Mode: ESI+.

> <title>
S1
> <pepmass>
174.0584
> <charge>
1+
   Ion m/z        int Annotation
   55.0183        874   C3H3O+
   70.0655        200   C4H8N+
   72.0811        202  C4H10N+
   84.0810        109 C5H10N+ (C2H2O2S lost)
   86.0602        311 C4H8NO+ (C3H4OS lost)
   86.0968        423 C5H12N+ (C2O2S lost)
   87.0442        199 C4H7O2+ (C3H5NS lost)
  114.0549        416 C5H8NO2+ (C2H4S lost)
  115.0213        271 C5H7OS+ (C2H5NO lost)
  122.0194        324  C7H6S+•
  126.9557         99
  128.0706        103 C6H10NO2+ (CH2S lost)
  128.1074        121
  132.0035         85
  132.0479       1000 C5H10NOS+ (C2H2O lost)
  144.9662         86
  150.0143        715
  174.0562         97
Composition C7H12NO2S+; not identified further. Another ion of the same compound would help confirm this. Estimated probability 0.92. tR 40 s.

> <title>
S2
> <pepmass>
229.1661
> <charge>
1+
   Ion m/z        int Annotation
   60.0561         25
   70.0654        229   C4H8N+
   86.0601         66  C4H8NO+
   86.0965         53  C5H12N+
  110.0713        119  C5H8N3+
  116.0706         59 C5H10NO2+
  127.0978         94 C5H11N4+
  151.1231        118 C9H15N2+ (CH6N2O2 lost)
  193.1448        484 C10H17N4+ (2 H2O lost)
  194.1287         21
  211.1554       1000 C10H19N4O+ (H2O lost)
  212.1586         40
Composition C10H21N4O2+; not identified further. Estimated probability 0.93. tR 42 s.

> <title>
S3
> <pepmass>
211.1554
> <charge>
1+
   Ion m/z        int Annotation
   60.0555         21
   69.0451         45  C3H5N2+
   85.0760         37
   87.0442         42
  110.0713        331  C5H8N3+
  124.0758         68 C7H10NO+ (C3H9N3 lost)
  127.0979        238 C5H11N4+ (C5H8O lost)
  151.1230        358 C9H15N2+ (CH4N2O lost)
  156.1153         91
  169.1339         31
  193.1449       1000 C10H17N4+ (H2O lost)
  194.1287         28
  194.1483         34
  211.1557        945 precursor
Ion formula probably C10H19N4O+. Estimated probability 0.82. tR 42 s.

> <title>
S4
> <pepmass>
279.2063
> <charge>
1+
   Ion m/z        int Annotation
   70.0656         65   C4H8N+
   70.9673         39
   72.0811         53  C4H10N+
   84.0809       1000  C5H10N+
   84.9596         89
   86.0966        103  C5H12N+
   87.0547         46 C3H7N2O+
  120.0808         94  C8H10N+
  130.0863        320 C6H12NO2+
  137.0457         90
  149.0225         59
  150.1277        386 C10H16N+
  166.1939         56
  177.1037         85
  200.9186         95
  204.0446         91
  237.9090         67
  279.2052        392 precursor
Composition C16H27N2O2+; not identified further. Likely class: Carboxylic acids and derivatives. Estimated probability 0.99. tR 50 s.

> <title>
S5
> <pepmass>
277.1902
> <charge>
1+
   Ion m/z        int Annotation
   65.9243         54
   70.0655        145   C4H8N+
   72.0813        127  C4H10N+
   84.0810       1000  C5H10N+
   86.0967        345  C5H12N+
   93.9551         71
   94.8849         77
  130.0865        298 C6H12NO2+
  148.1120        729 C10H14N+
  159.0789         71
  197.8924         69
  215.9014        114
  231.1131        159
  253.8819        162
  258.9415         70
  277.1905        403 precursor
Composition C16H25N2O2+; not identified further. Estimated probability 0.99. tR 52 s.

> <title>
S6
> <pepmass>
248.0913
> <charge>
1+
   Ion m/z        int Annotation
   70.0655         36
   84.0812         55  C5H10N+
   84.9600        203
   86.0968         46
  113.0718         38
  119.0492         80   C8H7O+
  120.0812         36
  123.0441        143  C7H7O2+
  147.0436         54  C9H7O2+
  165.0550        164 C9H9O3+ (C4H5NO lost)
  187.8392         36
  192.9112        211
  202.0863       1000 C12H12NO2+ (CH2O2 lost)
  203.0892         41
  210.9225         77
  220.9054         61
  224.9275         86
  238.9171         44
C13H14NO4+; most likely C13H13NO4 as [M+H]+. No structure assigned. Estimated probability 0.95. tR 66 s.
Candidates for C13H13NO4 [M+H]+, with the chance of each: 2-(but-2-ynoylamino)-3-(4-hydroxyphenyl)propanoic acid, CC#CC(=O)NC(Cc1ccc(O)cc1)C(=O)O (0.40); not listed (0.60)

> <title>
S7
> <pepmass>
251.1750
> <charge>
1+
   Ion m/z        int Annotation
   59.0500         34
   70.0656         60   C4H8N+
   84.0810        193  C5H10N+
   84.9598         72
   86.0965       1000  C5H12N+
  121.0648         78   C8H9O+
  129.1020         52 C6H13N2O+
  130.0865         56 C6H12NO2+
  148.9763         47
  149.0600         86  C9H9O2+
  176.9385         88
  190.1230         50 C12H16NO+ (C2H7NO lost)
  204.9327         49
  210.9515         72
  228.9137         64
  232.9283        331
  234.1491        179 C14H20NO2+ (NH3 lost)
  251.1750        613 precursor
Composition C14H23N2O2+; not identified further. Estimated probability 0.97. tR 66 s.
Candidates for C14H22N2O2 [M+H]+, with the chance of each: N-(5-aminopentyl)-2-(4-methoxyphenyl)acetamide, COc1ccc(CC(=O)NCCCCCN)cc1 (0.07); N-(5-aminopentyl)-2-(3-methoxyphenyl)acetamide, COc1cccc(CC(=O)NCCCCCN)c1 (0.05); NCCCCCNC(=O)C(O)Cc1ccccc1 (in silico) (0.04); NCCCCCNC(=O)CCc1ccccc1O (in silico) (0.03); not listed (0.81)

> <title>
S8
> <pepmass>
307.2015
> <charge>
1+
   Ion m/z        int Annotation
   50.0561         50
   61.0838         51
   70.0655        101   C4H8N+
   72.0814         71  C4H10N+
   84.0809        339  C5H10N+
   86.0965        743  C5H12N+
  102.0918         65 C5H12NO+
  119.9699         55
  122.0867         52
  130.0864        111 C6H12NO2+
  136.1118        207  C9H14N+
  175.1196        101
  221.0921         62 C11H13N2O3+ (C6H14 lost)
  272.1710        230
  307.2008       1000 precursor
Composition C17H27N2O3+; not identified further. Estimated probability 0.99. tR 78 s.

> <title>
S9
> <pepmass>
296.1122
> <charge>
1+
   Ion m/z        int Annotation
   70.0655         57   C4H8N+
   84.0445        613  C4H6NO+
   84.0810        308  C5H10N+
   84.9596         85
   86.0965        307  C5H12N+
  102.0548        373 C4H8NO2+
  114.0664         72
  120.0803         65  C8H10N+
  121.0647        599   C8H9O+
  122.0677         56
  130.0501        631 C5H8NO3+
  130.0865         65 C6H12NO2+
  136.0759        316 C8H10NO+
  148.0603        776 C5H10NO4+
  149.0599       1000  C9H9O2+
  191.1187         89
  232.9277        634
  250.9385        371
C14H18NO6+; most likely C14H17NO6 as [M+H]+. No structure assigned. Likely class: Carboxylic acids and derivatives. Estimated probability 0.92. tR 118 s.
Candidates for C14H17NO6 [M+H]+, with the chance of each: 2-[3-(2-hydroxyphenyl)propanoylamino]pentanedioic acid, O=C(O)CCC(NC(=O)CCc1ccccc1O)C(=O)O (0.09); 2-[3-(3-hydroxyphenyl)propanoylamino]pentanedioic acid, O=C(O)CCC(NC(=O)CCc1cccc(O)c1)C(=O)O (0.07); not listed (0.84)

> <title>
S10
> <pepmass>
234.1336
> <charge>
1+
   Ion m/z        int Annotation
   72.0445         34
   81.0697         31
   84.0810         50  C5H10N+
   84.9598        130
   86.0969         55  C5H12N+
   88.0395         55 C3H6NO2+
  103.0761         30
  104.0706       1000 C4H10NO2+
  113.9635         64
  114.0664        192
  117.9978         30
  130.0502         39
  160.0759         32
  184.0970         69 C9H14NO3+ (CH6O2 lost)
  202.1081         64 C9H16NO4+ (CH4O lost)
  210.9512        156
  216.1229        117 C10H18NO4+ (H2O lost)
  228.9608         71
C10H20NO5+; most likely C10H19NO5 as [M+H]+. No structure assigned. Likely class: Carboxylic acids and derivatives. Estimated probability 0.97. tR 119 s.
Candidates for C10H19NO5 [M+H]+, with the chance of each: Methyl pantothenate, COC(=O)CCNC(=O)C(O)C(C)(C)CO (0.28); Hopantenic acid, CC(C)(CO)C(O)C(=O)NCCCC(=O)O (0.12); not listed (0.60)

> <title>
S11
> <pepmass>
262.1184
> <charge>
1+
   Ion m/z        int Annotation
   70.0655         39
   84.0806         56  C5H10N+
   85.0762         32
   86.0968         68  C5H12N+
   97.0762         36
  113.0710        226 C5H9N2O+
  115.0867         31
  120.0809        106  C8H10N+
  150.0550         61 C8H8NO2+
  176.0704         36
  205.0972         28
  234.1238       1000 C12H16N3O2+ (CO lost)
  235.1268         70
  262.1194         79 precursor
C13H16N3O3+; most likely C13H15N3O3 as [M+H]+. No structure assigned. Likely class: Azolidines. Estimated probability 0.97. tR 131 s.

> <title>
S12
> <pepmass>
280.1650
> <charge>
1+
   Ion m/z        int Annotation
   56.9398         52
   70.0655         87   C4H8N+
   72.0812        304  C4H10N+
   84.0809        443  C5H10N+
   86.0964        480  C5H12N+
   98.0602        264  C5H8NO+
  109.9371         63
  115.0868       1000 C5H11N2O+
  121.0649        306   C8H9O+
  130.0857        103 C6H12NO2+
  149.0595        305  C9H9O2+
  149.0742         80
  177.0550        273 C10H9O3+
  181.0970        724 C9H13N2O2+ (C5H9NO lost)
  263.1394        577 C14H19N2O3+ (NH3 lost)
Composition C14H22N3O3+; not identified further. Estimated probability 0.95. tR 132 s.
